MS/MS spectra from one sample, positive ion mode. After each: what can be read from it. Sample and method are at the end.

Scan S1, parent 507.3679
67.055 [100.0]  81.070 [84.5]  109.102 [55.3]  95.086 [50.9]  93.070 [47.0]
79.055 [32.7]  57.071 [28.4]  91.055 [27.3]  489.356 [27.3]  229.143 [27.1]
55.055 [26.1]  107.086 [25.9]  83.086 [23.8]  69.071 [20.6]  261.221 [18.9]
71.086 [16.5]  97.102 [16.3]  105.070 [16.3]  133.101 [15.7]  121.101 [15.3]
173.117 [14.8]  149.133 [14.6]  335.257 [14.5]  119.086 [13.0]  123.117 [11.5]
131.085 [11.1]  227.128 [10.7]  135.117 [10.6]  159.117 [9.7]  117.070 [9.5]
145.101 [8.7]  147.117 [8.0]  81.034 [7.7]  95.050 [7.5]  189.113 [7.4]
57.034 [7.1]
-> The ion is C30H51O6+. Estimated probability 0.99. Energy setting: 27.5.
Peaks:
- m/z 55.055 C4H7+
- m/z 57.034 C3H5O+
- m/z 57.071 C4H9+
- m/z 67.055 C5H7+
- m/z 69.071 C5H9+
- m/z 71.086 C5H11+
- m/z 79.055 C6H7+
- m/z 81.034 C5H5O+
- m/z 81.070 C6H9+
- m/z 83.086 C6H11+
- m/z 91.055 C7H7+
- m/z 93.070 C7H9+
- m/z 95.050 C6H7O+
- m/z 95.086 C7H11+
- m/z 97.102 C7H13+
- m/z 105.070 C8H9+
- m/z 107.086 C8H11+
- m/z 109.102 C8H13+
- m/z 117.070 C9H9+
- m/z 119.086 C9H11+
- m/z 121.101 C9H13+
- m/z 123.117 C9H15+
- m/z 131.085 C10H11+
- m/z 133.101 C10H13+
- m/z 135.117 C10H15+
- m/z 145.101 C11H13+
- m/z 147.117 C11H15+
- m/z 149.133 C11H17+
- m/z 159.117 C12H15+
- m/z 173.117 C9H17O3+
- m/z 189.113 C9H17O4+
- m/z 227.128 C12H19O4+
- m/z 229.143 C12H21O4+
- m/z 261.221 C18H29O+
- m/z 489.356 C30H49O5+ (H2O lost)

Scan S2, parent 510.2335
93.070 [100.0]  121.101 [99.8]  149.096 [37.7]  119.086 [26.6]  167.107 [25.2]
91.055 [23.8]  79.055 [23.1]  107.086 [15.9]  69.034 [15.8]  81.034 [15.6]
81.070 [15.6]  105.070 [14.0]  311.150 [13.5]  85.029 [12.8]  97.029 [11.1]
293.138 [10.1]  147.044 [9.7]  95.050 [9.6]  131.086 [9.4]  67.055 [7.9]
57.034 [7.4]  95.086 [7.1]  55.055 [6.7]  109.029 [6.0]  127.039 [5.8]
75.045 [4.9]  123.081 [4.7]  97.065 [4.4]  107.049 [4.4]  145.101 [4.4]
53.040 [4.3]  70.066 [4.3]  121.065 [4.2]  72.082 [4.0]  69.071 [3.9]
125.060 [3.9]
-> Ion C25H36NO10+, likely [M+NH4]+ of C25H32O10; structure open. Estimated probability 0.95. Energy setting: 27.5.
Peaks:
- m/z 53.040 C4H5+
- m/z 55.055 C4H7+
- m/z 57.034 C3H5O+
- m/z 67.055 C5H7+
- m/z 69.034 C4H5O+
- m/z 75.045 C3H7O2+
- m/z 79.055 C6H7+
- m/z 81.034 C5H5O+
- m/z 81.070 C6H9+
- m/z 85.029 C4H5O2+
- m/z 91.055 C7H7+
- m/z 93.070 C7H9+
- m/z 95.050 C6H7O+
- m/z 95.086 C7H11+
- m/z 97.029 C5H5O2+
- m/z 97.065 C6H9O+
- m/z 105.070 C8H9+
- m/z 107.049 C7H7O+
- m/z 107.086 C8H11+
- m/z 109.029 C6H5O2+
- m/z 119.086 C9H11+
- m/z 121.065 C8H9O+
- m/z 121.101 C9H13+
- m/z 123.081 C8H11O+
- m/z 127.039 C6H7O3+
- m/z 131.086 C10H11+
- m/z 145.101 C11H13+
- m/z 147.044 C9H7O2+
- m/z 149.096 C10H13O+
- m/z 167.107 C10H15O2+
- m/z 293.138 C16H21O5+
- m/z 311.150 C16H23O6+ (C9H13NO4 lost)

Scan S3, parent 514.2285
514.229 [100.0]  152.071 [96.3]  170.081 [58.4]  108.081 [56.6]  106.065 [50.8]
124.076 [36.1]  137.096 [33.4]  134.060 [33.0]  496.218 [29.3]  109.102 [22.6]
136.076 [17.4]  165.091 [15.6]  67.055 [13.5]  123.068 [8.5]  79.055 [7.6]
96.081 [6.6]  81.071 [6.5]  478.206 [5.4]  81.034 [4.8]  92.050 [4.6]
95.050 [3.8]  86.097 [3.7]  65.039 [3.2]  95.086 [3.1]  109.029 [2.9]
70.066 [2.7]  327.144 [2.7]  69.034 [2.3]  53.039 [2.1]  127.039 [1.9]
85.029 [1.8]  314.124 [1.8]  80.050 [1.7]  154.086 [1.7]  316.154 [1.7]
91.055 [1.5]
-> The ion is C24H36NO11+. Estimated probability 0.95. Energy setting: 27.5.
Peaks:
- m/z 67.055 C5H7+
- m/z 79.055 C6H7+
- m/z 81.034 C5H5O+
- m/z 81.071 C6H9+
- m/z 92.050 C6H6N+
- m/z 96.081 C6H10N+
- m/z 106.065 C7H8N+
- m/z 108.081 C7H10N+
- m/z 109.102 C8H13+
- m/z 124.076 C7H10NO+
- m/z 134.060 C8H8NO+
- m/z 136.076 C8H10NO+
- m/z 137.096 C9H13O+
- m/z 152.071 C8H10NO2+
- m/z 165.091 C10H13O2+
- m/z 170.081 C8H12NO3+
- m/z 478.206 C24H32NO9+ (2 H2O lost)
- m/z 496.218 C24H34NO10+ (H2O lost)
- m/z 514.229 C24H36NO11+ (precursor)

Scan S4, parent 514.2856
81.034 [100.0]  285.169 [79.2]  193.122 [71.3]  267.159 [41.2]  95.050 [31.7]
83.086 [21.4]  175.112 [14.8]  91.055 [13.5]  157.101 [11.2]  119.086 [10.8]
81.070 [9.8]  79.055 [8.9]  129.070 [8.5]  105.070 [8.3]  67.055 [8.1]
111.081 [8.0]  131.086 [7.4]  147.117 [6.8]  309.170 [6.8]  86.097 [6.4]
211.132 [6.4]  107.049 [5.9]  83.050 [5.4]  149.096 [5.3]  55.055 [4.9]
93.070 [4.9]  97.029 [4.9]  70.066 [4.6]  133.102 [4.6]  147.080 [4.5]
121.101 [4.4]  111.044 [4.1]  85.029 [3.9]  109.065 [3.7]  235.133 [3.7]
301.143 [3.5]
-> Ion C22H44NO12+, likely [M+NH4]+ of C22H40O12; structure open. Estimated probability 0.95. Energy setting: 27.5.
Peaks:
- m/z 55.055 C4H7+
- m/z 67.055 C5H7+
- m/z 79.055 C6H7+
- m/z 81.034 C5H5O+
- m/z 81.070 C6H9+
- m/z 83.050 C5H7O+
- m/z 83.086 C6H11+
- m/z 91.055 C7H7+
- m/z 93.070 C7H9+
- m/z 95.050 C6H7O+
- m/z 97.029 C5H5O2+
- m/z 105.070 C8H9+
- m/z 107.049 C7H7O+
- m/z 111.044 C6H7O2+
- m/z 111.081 C7H11O+
- m/z 119.086 C9H11+
- m/z 121.101 C9H13+
- m/z 129.070 C10H9+
- m/z 131.086 C10H11+
- m/z 133.102 C10H13+
- m/z 147.080 C10H11O+
- m/z 147.117 C11H15+
- m/z 149.096 C10H13O+
- m/z 157.101 C12H13+
- m/z 175.112 C12H15O+
- m/z 193.122 C12H17O2+
- m/z 211.132 C12H19O3+
- m/z 267.159 C15H23O4+

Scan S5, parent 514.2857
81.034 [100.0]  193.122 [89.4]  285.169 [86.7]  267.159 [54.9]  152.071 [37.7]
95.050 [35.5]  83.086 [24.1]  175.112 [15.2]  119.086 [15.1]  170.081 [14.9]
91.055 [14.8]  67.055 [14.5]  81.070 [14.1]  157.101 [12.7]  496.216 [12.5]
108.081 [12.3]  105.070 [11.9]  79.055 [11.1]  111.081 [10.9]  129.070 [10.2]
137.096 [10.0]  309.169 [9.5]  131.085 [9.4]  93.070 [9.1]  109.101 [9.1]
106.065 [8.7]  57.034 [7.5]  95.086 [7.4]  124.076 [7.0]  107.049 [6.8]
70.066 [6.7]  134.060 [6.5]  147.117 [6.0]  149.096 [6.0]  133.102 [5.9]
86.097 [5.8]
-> The ion is C22H44NO12+. Estimated probability 0.96. Energy setting: 27.5.
Peaks:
- m/z 57.034 C3H5O+
- m/z 67.055 C5H7+
- m/z 79.055 C6H7+
- m/z 81.034 C5H5O+
- m/z 81.070 C6H9+
- m/z 83.086 C6H11+
- m/z 91.055 C7H7+
- m/z 93.070 C7H9+
- m/z 95.050 C6H7O+
- m/z 95.086 C7H11+
- m/z 105.070 C8H9+
- m/z 107.049 C7H7O+
- m/z 109.101 C8H13+
- m/z 111.081 C7H11O+
- m/z 119.086 C9H11+
- m/z 129.070 C10H9+
- m/z 131.085 C10H11+
- m/z 133.102 C10H13+
- m/z 137.096 C9H13O+
- m/z 147.117 C11H15+
- m/z 149.096 C10H13O+
- m/z 152.071 C8H10NO2+
- m/z 157.101 C12H13+
- m/z 170.081 C8H12NO3+
- m/z 175.112 C12H15O+
- m/z 193.122 C12H17O2+
- m/z 267.159 C15H23O4+

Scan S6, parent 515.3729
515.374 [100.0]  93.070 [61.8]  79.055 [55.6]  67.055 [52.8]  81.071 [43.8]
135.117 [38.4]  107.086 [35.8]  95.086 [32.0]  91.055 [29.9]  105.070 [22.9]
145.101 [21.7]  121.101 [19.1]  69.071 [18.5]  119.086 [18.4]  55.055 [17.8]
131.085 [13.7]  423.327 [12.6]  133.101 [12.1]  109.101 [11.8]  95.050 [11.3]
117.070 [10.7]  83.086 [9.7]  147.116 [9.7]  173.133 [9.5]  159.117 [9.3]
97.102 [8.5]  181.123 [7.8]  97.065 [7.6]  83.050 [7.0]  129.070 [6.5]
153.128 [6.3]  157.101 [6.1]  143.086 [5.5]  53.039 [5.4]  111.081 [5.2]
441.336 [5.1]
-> The ion is C32H51O5+. Estimated probability 0.99. Energy setting: 27.5.
Peaks:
- m/z 53.039 C4H5+
- m/z 55.055 C4H7+
- m/z 67.055 C5H7+
- m/z 69.071 C5H9+
- m/z 79.055 C6H7+
- m/z 81.071 C6H9+
- m/z 83.050 C5H7O+
- m/z 83.086 C6H11+
- m/z 91.055 C7H7+
- m/z 93.070 C7H9+
- m/z 95.050 C6H7O+
- m/z 95.086 C7H11+
- m/z 97.065 C6H9O+
- m/z 97.102 C7H13+
- m/z 105.070 C8H9+
- m/z 107.086 C8H11+
- m/z 109.101 C8H13+
- m/z 111.081 C7H11O+
- m/z 117.070 C9H9+
- m/z 119.086 C9H11+
- m/z 121.101 C9H13+
- m/z 129.070 C10H9+
- m/z 131.085 C10H11+
- m/z 133.101 C10H13+
- m/z 135.117 C10H15+
- m/z 143.086 C11H11+
- m/z 145.101 C11H13+
- m/z 147.116 C11H15+
- m/z 153.128 C10H17O+
- m/z 157.101 C12H13+
- m/z 159.117 C12H15+
- m/z 173.133 C13H17+
- m/z 181.123 C11H17O2+
- m/z 423.327 C29H43O2+ (C3H8O3 lost)
- m/z 441.336 C29H45O3+ (C3H6O2 lost)
- m/z 515.374 C32H51O5+ (precursor)

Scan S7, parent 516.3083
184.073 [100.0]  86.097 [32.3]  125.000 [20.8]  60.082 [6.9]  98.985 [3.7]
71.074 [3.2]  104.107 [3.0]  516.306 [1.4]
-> Lipid: LPC 18:4 (C26H46NO7P, [M+H]+). Energy setting: 27.5.
Peaks:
- m/z 60.082 C3H10N+
- m/z 86.097 C5H12N+
- m/z 125.000 C2H6O4P+
- m/z 184.073 C5H15NO4P+
- m/z 516.306 C26H47NO7P+ (precursor)

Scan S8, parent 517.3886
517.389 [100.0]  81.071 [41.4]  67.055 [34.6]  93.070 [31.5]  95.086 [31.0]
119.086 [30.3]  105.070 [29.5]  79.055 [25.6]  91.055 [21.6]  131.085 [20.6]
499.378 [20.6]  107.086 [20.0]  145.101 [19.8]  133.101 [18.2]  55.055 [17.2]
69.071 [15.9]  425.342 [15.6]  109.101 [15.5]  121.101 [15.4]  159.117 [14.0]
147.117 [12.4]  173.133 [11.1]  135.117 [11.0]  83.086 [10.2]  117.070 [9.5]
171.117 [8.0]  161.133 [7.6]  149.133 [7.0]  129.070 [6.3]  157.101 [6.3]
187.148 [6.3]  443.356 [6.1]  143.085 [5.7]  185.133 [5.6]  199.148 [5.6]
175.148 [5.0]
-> The ion is C32H53O5+. Estimated probability 0.98. Energy setting: 27.5.
Peaks:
- m/z 55.055 C4H7+
- m/z 67.055 C5H7+
- m/z 69.071 C5H9+
- m/z 79.055 C6H7+
- m/z 81.071 C6H9+
- m/z 83.086 C6H11+
- m/z 91.055 C7H7+
- m/z 93.070 C7H9+
- m/z 95.086 C7H11+
- m/z 105.070 C8H9+
- m/z 107.086 C8H11+
- m/z 109.101 C8H13+
- m/z 117.070 C9H9+
- m/z 119.086 C9H11+
- m/z 121.101 C9H13+
- m/z 129.070 C10H9+
- m/z 131.085 C10H11+
- m/z 133.101 C10H13+
- m/z 135.117 C10H15+
- m/z 143.085 C11H11+
- m/z 145.101 C11H13+
- m/z 147.117 C11H15+
- m/z 149.133 C11H17+
- m/z 157.101 C12H13+
- m/z 159.117 C12H15+
- m/z 161.133 C12H17+
- m/z 171.117 C13H15+
- m/z 173.133 C13H17+
- m/z 175.148 C13H19+
- m/z 185.133 C14H17+
- m/z 187.148 C14H19+
- m/z 199.148 C15H19+
- m/z 425.342 C29H45O2+ (C3H8O3 lost)
- m/z 499.378 C32H51O4+ (H2O lost)
- m/z 517.389 C32H53O5+ (precursor)

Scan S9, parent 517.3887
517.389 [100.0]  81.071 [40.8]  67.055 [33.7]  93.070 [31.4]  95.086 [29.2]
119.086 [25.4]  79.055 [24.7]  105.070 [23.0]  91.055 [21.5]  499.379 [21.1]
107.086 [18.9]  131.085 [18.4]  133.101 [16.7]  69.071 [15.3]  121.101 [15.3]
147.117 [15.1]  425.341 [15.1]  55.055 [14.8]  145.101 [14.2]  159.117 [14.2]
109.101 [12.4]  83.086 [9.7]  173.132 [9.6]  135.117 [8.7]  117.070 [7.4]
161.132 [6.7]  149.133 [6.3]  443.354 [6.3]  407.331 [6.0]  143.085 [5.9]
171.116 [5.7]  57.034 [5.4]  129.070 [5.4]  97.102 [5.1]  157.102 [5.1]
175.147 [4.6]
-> The ion is C32H53O5+. Estimated probability 0.98. Energy setting: 27.5.
Peaks:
- m/z 55.055 C4H7+
- m/z 57.034 C3H5O+
- m/z 67.055 C5H7+
- m/z 69.071 C5H9+
- m/z 79.055 C6H7+
- m/z 81.071 C6H9+
- m/z 83.086 C6H11+
- m/z 91.055 C7H7+
- m/z 93.070 C7H9+
- m/z 95.086 C7H11+
- m/z 97.102 C7H13+
- m/z 105.070 C8H9+
- m/z 107.086 C8H11+
- m/z 109.101 C8H13+
- m/z 117.070 C9H9+
- m/z 119.086 C9H11+
- m/z 121.101 C9H13+
- m/z 129.070 C10H9+
- m/z 131.085 C10H11+
- m/z 133.101 C10H13+
- m/z 135.117 C10H15+
- m/z 143.085 C11H11+
- m/z 145.101 C11H13+
- m/z 147.117 C11H15+
- m/z 149.133 C11H17+
- m/z 157.102 C12H13+
- m/z 159.117 C12H15+
- m/z 161.132 C12H17+
- m/z 171.116 C13H15+
- m/z 173.132 C13H17+
- m/z 175.147 C13H19+
- m/z 407.331 C29H43O+ (C3H10O4 lost)
- m/z 425.341 C29H45O2+ (C3H8O3 lost)
- m/z 499.379 C32H51O4+ (H2O lost)
- m/z 517.389 C32H53O5+ (precursor)

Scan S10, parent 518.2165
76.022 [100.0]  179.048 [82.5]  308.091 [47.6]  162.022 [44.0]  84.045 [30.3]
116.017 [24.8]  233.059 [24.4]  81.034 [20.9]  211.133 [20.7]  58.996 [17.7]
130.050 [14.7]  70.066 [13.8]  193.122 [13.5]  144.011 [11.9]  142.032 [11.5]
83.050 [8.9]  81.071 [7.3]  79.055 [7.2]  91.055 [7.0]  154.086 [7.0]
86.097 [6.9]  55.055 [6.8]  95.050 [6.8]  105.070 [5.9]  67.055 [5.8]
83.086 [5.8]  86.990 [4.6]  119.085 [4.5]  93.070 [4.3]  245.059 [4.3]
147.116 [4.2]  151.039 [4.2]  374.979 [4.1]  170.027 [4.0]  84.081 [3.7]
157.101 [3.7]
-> Ion C22H36N3O9S+, likely [M+H]+ of C22H35N3O9S; structure open. Estimated probability 0.90. Energy setting: 27.5.
Peaks:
- m/z 55.055 C4H7+
- m/z 58.996 C2H3S+
- m/z 67.055 C5H7+
- m/z 70.066 C4H8N+
- m/z 76.022 C2H6NS+
- m/z 79.055 C6H7+
- m/z 81.034 C5H5O+
- m/z 81.071 C6H9+
- m/z 83.050 C5H7O+
- m/z 83.086 C6H11+
- m/z 84.045 C4H6NO+
- m/z 86.097 C5H12N+
- m/z 86.990 C3H3OS+
- m/z 91.055 C7H7+
- m/z 93.070 C7H9+
- m/z 95.050 C6H7O+
- m/z 105.070 C8H9+
- m/z 116.017 C4H6NOS+
- m/z 119.085 C9H11+
- m/z 130.050 C5H8NO3+
- m/z 142.032 C6H8NOS+
- m/z 144.011 C5H6NO2S+
- m/z 147.116 C11H15+
- m/z 151.039 C8H7O3+
- m/z 154.086 C8H12NO2+
- m/z 162.022 C5H8NO3S+
- m/z 170.027 C7H8NO2S+
- m/z 193.122 C12H17O2+
- m/z 211.133 C12H19O3+
- m/z 233.059 C8H13N2O4S+
- m/z 308.091 C10H18N3O6S+

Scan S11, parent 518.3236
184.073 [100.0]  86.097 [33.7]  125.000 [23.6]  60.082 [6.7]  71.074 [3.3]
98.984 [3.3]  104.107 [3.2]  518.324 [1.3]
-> [M+H]+ of LPC 18:3, C26H48NO7P (rule-based lipid annotation). Energy setting: 27.5.
Peaks:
- m/z 60.082 C3H10N+
- m/z 86.097 C5H12N+
- m/z 125.000 C2H6O4P+
- m/z 184.073 C5H15NO4P+
- m/z 518.324 C26H49NO7P+ (precursor)

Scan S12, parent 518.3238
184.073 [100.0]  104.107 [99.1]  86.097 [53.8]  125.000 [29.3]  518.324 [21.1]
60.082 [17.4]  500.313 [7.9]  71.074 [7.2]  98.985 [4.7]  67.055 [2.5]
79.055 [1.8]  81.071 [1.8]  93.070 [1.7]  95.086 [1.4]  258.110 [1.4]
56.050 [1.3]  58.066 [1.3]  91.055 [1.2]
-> Level 3: LPC 18:3 | C26H48NO7P | [M+H]+. Energy setting: 27.5.
Peaks:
- m/z 60.082 C3H10N+
- m/z 86.097 C5H12N+
- m/z 98.985 H4O4P+
- m/z 104.107 C5H14NO+
- m/z 125.000 C2H6O4P+
- m/z 184.073 C5H15NO4P+
- m/z 500.313 C26H47NO6P+ (H2O lost)
- m/z 518.324 C26H49NO7P+ (precursor)

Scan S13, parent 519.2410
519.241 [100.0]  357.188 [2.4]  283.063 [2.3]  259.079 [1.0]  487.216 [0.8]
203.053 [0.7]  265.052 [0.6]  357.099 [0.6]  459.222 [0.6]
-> Ion C22H40NaO12+, likely [M+Na]+ of C22H40O12; structure open. Estimated probability 0.95. Energy setting: 27.5.
Chance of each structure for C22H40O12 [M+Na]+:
- 0.04 CC(C)CCCCCCC(=O)OCC1OC(OC2OC(CO)C(O)C(O)C2O)C(O)C(O)C1O
- 0.04 COC(=O)CCCCCCCCOC1OC(C)C(O)C(O)C1OC1OC(CO)C(O)C(O)C1O
- 0.03 COC(=O)CCCCCCCCOC1CC(O)C(OC2OC(CO)C(O)C(O)C2O)C(CO)O1
- 0.03 COC(=O)CCCCCCCCOC1OC(CO)C(O)CC1OC1OC(CO)C(O)C(O)C1O
- 0.03 CCCCCCCCCC(=O)OCC1OC(OC2OC(CO)C(O)C(O)C2O)C(O)C(O)C1O
- 0.83 something else
Peaks:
- m/z 203.053 C6H12NaO6+
- m/z 259.079 C9H16NaO7+
- m/z 265.052 C7H14NaO9+
- m/z 283.063 C7H16NaO10+
- m/z 357.188 C16H30NaO7+ (C6H10O5 lost)
- m/z 459.222 C20H36NaO10+ (C2H4O2 lost)
- m/z 487.216 C21H36NaO11+ (CH4O lost)
- m/z 519.241 C22H40NaO12+ (precursor)

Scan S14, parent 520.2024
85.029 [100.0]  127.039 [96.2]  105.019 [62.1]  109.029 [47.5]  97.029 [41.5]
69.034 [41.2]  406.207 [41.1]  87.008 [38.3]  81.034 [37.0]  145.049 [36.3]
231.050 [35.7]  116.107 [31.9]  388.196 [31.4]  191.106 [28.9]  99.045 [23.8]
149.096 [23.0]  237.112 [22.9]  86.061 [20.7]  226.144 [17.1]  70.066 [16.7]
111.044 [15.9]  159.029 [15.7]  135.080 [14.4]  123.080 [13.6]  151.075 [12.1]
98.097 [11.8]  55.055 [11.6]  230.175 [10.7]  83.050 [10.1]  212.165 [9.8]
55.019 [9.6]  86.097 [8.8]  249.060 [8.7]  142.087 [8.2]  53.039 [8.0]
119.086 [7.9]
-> The ion is C22H34NO13+. Estimated probability 0.90. Energy setting: 27.5.
Peaks:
- m/z 53.039 C4H5+
- m/z 55.019 C3H3O+
- m/z 55.055 C4H7+
- m/z 69.034 C4H5O+
- m/z 81.034 C5H5O+
- m/z 83.050 C5H7O+
- m/z 85.029 C4H5O2+
- m/z 87.008 C3H3O3+
- m/z 97.029 C5H5O2+
- m/z 99.045 C5H7O2+
- m/z 105.019 C3H5O4+
- m/z 109.029 C6H5O2+
- m/z 111.044 C6H7O2+
- m/z 119.086 C9H11+
- m/z 123.080 C8H11O+
- m/z 127.039 C6H7O3+
- m/z 135.080 C9H11O+
- m/z 145.049 C6H9O4+
- m/z 149.096 C10H13O+
- m/z 151.075 C9H11O2+
- m/z 159.029 C6H7O5+
- m/z 191.106 C12H15O2+
- m/z 212.165 C12H22NO2+
- m/z 226.144 C12H20NO3+
- m/z 230.175 C12H24NO3+
- m/z 231.050 C9H11O7+
- m/z 237.112 C13H17O4+
- m/z 249.060 C9H13O8+
- m/z 388.196 C18H30NO8+ (C4H4O5 lost)
- m/z 406.207 C18H32NO9+ (C4H2O4 lost)

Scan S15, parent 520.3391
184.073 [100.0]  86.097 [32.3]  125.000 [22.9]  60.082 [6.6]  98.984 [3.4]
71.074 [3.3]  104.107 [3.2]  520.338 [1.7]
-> LPC 18:2, C26H50NO7P, [M+H]+; lysophosphatidylcholine by its class-specific fragments. Energy setting: 27.5.
Peaks:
- m/z 60.082 C3H10N+
- m/z 86.097 C5H12N+
- m/z 125.000 C2H6O4P+
- m/z 184.073 C5H15NO4P+
- m/z 520.338 C26H51NO7P+ (precursor)

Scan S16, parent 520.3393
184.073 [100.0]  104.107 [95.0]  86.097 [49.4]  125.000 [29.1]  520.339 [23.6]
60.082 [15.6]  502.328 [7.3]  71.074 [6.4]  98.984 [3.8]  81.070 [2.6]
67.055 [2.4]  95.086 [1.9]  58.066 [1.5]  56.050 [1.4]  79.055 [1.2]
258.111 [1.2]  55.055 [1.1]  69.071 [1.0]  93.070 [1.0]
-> Level 3: LPC 18:2 | C26H50NO7P | [M+H]+. Energy setting: 27.5.
Peaks:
- m/z 60.082 C3H10N+
- m/z 86.097 C5H12N+
- m/z 104.107 C5H14NO+
- m/z 125.000 C2H6O4P+
- m/z 184.073 C5H15NO4P+
- m/z 502.328 C26H49NO6P+ (H2O lost)
- m/z 520.339 C26H51NO7P+ (precursor)

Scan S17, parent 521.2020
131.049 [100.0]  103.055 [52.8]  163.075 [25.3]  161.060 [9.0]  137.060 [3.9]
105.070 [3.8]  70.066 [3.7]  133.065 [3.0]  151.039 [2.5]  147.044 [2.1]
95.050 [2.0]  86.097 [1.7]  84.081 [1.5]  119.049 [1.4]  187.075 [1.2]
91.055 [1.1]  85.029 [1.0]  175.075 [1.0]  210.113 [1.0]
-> The ion is C26H33O11+. Estimated probability 1.00. Energy setting: 27.5.
Peaks:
- m/z 103.055 C8H7+
- m/z 131.049 C9H7O+
- m/z 161.060 C10H9O2+
- m/z 163.075 C10H11O2+

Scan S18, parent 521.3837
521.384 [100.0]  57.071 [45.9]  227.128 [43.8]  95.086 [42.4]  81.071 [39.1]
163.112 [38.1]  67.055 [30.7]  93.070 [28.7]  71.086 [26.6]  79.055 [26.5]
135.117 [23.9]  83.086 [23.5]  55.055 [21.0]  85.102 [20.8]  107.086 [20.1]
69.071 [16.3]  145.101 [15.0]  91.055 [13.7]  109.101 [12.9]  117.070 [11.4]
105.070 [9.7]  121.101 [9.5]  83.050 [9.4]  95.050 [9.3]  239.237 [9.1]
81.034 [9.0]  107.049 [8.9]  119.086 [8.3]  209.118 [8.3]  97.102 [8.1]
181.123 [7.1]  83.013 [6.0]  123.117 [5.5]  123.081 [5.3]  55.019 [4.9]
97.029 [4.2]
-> The ion is C31H53O6+. Estimated probability 0.99. Energy setting: 27.5.
Peaks:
- m/z 55.019 C3H3O+
- m/z 55.055 C4H7+
- m/z 57.071 C4H9+
- m/z 67.055 C5H7+
- m/z 69.071 C5H9+
- m/z 71.086 C5H11+
- m/z 79.055 C6H7+
- m/z 81.034 C5H5O+
- m/z 81.071 C6H9+
- m/z 83.013 C4H3O2+
- m/z 83.050 C5H7O+
- m/z 83.086 C6H11+
- m/z 85.102 C6H13+
- m/z 91.055 C7H7+
- m/z 93.070 C7H9+
- m/z 95.050 C6H7O+
- m/z 95.086 C7H11+
- m/z 97.029 C5H5O2+
- m/z 97.102 C7H13+
- m/z 105.070 C8H9+
- m/z 107.049 C7H7O+
- m/z 107.086 C8H11+
- m/z 109.101 C8H13+
- m/z 117.070 C9H9+
- m/z 119.086 C9H11+
- m/z 121.101 C9H13+
- m/z 123.081 C8H11O+
- m/z 123.117 C9H15+
- m/z 135.117 C10H15+
- m/z 145.101 C11H13+
- m/z 163.112 C11H15O+
- m/z 181.123 C11H17O2+
- m/z 209.118 C12H17O3+
- m/z 227.128 C12H19O4+
- m/z 239.237 C16H31O+
- m/z 521.384 C31H53O6+ (precursor)

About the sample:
Species named by the depositors: Vachellia farnesiana
Acquired on: Q Exactive
Data set: Reference metabolome of Vachellia farnesiana, several tissues, redundant spectra removed
